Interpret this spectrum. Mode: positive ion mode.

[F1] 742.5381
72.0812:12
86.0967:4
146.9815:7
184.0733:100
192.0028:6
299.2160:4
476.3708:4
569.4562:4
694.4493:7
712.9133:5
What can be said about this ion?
C41H77NO8P+; most likely C41H76NO8P as [M+H]+. No structure assigned. Confidence 0.97. RT = 11.8 min.
Fragment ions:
  72.0812 C4H10N+
  184.0733 C5H15NO4P+

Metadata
Sample origin: Saccharomyces cerevisiae
Acquired on: Q Exactive
Study design: Targeted lipidomics validation of LipidCreator transition lists in a yeast lipid matrix. Target lipids were spiked into Saccharomyces cerevisiae extract alongside decoy lipids to assess true and false identifications. No experimental group comparison is designed.
This injection: method: LC-MS PRM, Q Exactive HF, C18 reverse phase; material: yeast lipid extract spiked with target lipid standards
Project: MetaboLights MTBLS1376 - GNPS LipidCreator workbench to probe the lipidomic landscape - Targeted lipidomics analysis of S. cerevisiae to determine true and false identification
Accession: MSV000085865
